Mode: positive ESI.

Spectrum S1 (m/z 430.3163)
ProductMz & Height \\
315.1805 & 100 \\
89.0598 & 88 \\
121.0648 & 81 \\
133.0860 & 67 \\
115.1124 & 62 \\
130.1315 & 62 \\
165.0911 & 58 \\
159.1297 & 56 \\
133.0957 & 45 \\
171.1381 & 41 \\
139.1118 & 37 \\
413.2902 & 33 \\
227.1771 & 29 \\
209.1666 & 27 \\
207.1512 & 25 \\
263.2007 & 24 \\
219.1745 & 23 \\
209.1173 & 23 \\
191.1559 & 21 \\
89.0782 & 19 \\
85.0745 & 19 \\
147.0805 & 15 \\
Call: C23H44NO6+; most likely C23H40O6 as [M+NH4]+. No structure assigned. Confidence 1.00. tR 621 s.
Annotated peaks: 413.2902 C23H41O6+ (NH3 lost) | 315.1805 C16H27O6+ | 219.1745 C15H23O+ | 209.1173 C12H17O3+ | 171.1381 C10H19O2+ | 165.0911 C10H13O2+ | 147.0805 C10H11O+ | 139.1118 C9H15O+ | 121.0648 C8H9O+ | 115.1124 C7H15O+

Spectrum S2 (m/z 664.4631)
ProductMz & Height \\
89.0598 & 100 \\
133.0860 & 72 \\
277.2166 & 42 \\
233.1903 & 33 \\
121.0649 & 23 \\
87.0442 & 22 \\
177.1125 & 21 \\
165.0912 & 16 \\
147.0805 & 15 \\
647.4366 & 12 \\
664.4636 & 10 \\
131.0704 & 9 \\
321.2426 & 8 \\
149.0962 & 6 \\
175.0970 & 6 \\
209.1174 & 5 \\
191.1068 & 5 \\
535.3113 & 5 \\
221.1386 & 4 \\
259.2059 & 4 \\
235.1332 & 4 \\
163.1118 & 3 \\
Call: Level 3: related to the [M+NH4]+ ion of Nonoxynol-9, CCCCCCCCCc1ccc(OCCOCCOCCOCCOCCOCCOCCOCCOCCO)cc1, with +CH2O (+30.0106 Da). Likely C34H62O11, observed as [M+NH4]+. The scaffold is a hypothesis. tR 626 s.
Annotated peaks: 664.4636 C34H66NO11+ precursor | 647.4366 C34H63O11+ (NH3 lost) | 321.2426 C20H33O3+ | 277.2166 C18H29O2+ | 221.1386 C10H21O5+ | 209.1174 C12H17O3+ | 191.1068 C12H15O2+ | 177.1125 C8H17O4+ | 175.0970 C8H15O4+ | 165.0912 C10H13O2+ | 163.1118 C11H15O+ | 149.0962 C10H13O+ | 147.0805 C10H11O+ | 133.0860 C6H13O3+ | 131.0704 C6H11O3+ | 121.0649 C8H9O+ | 89.0598 C4H9O2+ | 87.0442 C4H7O2+

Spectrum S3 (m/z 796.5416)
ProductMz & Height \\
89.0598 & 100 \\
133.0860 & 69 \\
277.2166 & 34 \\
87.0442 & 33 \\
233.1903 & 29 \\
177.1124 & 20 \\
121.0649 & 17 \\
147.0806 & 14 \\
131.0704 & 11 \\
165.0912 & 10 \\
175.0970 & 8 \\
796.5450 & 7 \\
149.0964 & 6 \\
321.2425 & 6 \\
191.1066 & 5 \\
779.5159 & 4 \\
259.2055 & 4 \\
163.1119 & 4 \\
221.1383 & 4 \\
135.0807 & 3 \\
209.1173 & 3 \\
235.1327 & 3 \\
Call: C40H78NO14+; most likely C40H74O14 as [M+NH4]+. No structure assigned. Confidence 0.97. tR 624 s.
Annotated peaks: 796.5450 C40H78NO14+ precursor | 779.5159 C40H75O14+ (NH3 lost) | 321.2425 C20H33O3+ | 277.2166 C18H29O2+ | 259.2055 C18H27O+ | 233.1903 C16H25O+ | 191.1066 C12H15O2+ | 177.1124 C8H17O4+ | 175.0970 C8H15O4+ | 165.0912 C10H13O2+ | 149.0964 C10H13O+ | 147.0806 C10H11O+ | 133.0860 C6H13O3+ | 131.0704 C6H11O3+ | 121.0649 C8H9O+ | 89.0598 C4H9O2+ | 87.0442 C4H7O2+
Structure candidates for C40H74O14 [M+NH4]+, most likely first: Triton X-100.13, CC(C)(C)CC(C)(C)c1ccc(OCCOCCOCCOCCOCCOCCOCCOCCOCCOCCOCCOCCOCCO)cc1 48% | CCCCCCCCc1ccc(OCCOCCOCCOCCOCCOCCOCCOCCOCCOCCOCCOCCOCCO)cc1 15% | none of these 37%

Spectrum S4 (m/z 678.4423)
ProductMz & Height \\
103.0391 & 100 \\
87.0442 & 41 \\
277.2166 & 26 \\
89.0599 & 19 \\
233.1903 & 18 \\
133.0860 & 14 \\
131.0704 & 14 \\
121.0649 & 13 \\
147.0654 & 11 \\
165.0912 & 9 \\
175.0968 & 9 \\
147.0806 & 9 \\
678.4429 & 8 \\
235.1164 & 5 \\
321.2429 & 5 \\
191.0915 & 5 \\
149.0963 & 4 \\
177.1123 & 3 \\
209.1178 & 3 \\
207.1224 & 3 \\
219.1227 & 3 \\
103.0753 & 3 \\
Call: C34H64NO12+; most likely C34H60O12 as [M+NH4]+. No structure assigned. Confidence 0.99. tR 626 s.
Annotated peaks: 678.4429 C34H64NO12+ precursor | 321.2429 C20H33O3+ | 277.2166 C18H29O2+ | 233.1903 C16H25O+ | 191.0915 C8H15O5+ | 175.0968 C8H15O4+ | 165.0912 C10H13O2+ | 147.0806 C10H11O+ | 147.0654 C6H11O4+ | 133.0860 C6H13O3+ | 131.0704 C6H11O3+ | 121.0649 C8H9O+ | 103.0391 C4H7O3+ | 89.0599 C4H9O2+ | 87.0442 C4H7O2+
Structure candidates for C34H60O12 [M+NH4]+, most likely first: CC(C)(C)CC(C)(C)c1ccc(OCCOCCOCCOCCOCCOCCOCCOCCOCCOCC(=O)O)cc1 (in silico) 13% | CCCCCCCCc1ccc(OCCOCCOCCOCCOCCOCCOCCOCCOCCOCC(=O)O)cc1 9% | none of these 78%

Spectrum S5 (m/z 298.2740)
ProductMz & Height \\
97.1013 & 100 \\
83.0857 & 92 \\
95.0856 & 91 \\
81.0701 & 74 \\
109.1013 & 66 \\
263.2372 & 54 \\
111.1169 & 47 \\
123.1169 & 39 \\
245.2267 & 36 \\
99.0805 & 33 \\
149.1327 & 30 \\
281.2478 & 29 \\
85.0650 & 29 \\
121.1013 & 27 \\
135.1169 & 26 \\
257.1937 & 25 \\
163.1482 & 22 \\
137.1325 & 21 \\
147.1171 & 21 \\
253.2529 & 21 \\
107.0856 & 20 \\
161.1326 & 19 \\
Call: The ion is C18H36NO2+. Confidence 1.00. tR 625 s.
Annotated peaks: 281.2478 C18H33O2+ (NH3 lost) | 263.2372 C18H31O+ (H2O + NH3 lost) | 253.2529 C17H33O+ (CH3NO lost) | 245.2267 C18H29+ (2 H2O + NH3 lost) | 163.1482 C12H19+ | 161.1326 C12H17+ | 149.1327 C11H17+ | 147.1171 C11H15+ | 137.1325 C10H17+ | 135.1169 C10H15+ | 123.1169 C9H15+ | 121.1013 C9H13+ | 111.1169 C8H15+ | 109.1013 C8H13+ | 107.0856 C8H11+ | 99.0805 C6H11O+ | 97.1013 C7H13+ | 95.0856 C7H11+ | 85.0650 C5H9O+ | 83.0857 C6H11+ | 81.0701 C6H9+

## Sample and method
Source given for the study: environmental samples
MS platform: Q Exactive
Study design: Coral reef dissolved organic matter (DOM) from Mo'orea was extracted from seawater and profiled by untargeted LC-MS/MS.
Material: seawater DOM (PPL extract)
Setting: coral reef, Mo'orea
Method: Q Exactive LC-MS/MS, PPL extract
Study: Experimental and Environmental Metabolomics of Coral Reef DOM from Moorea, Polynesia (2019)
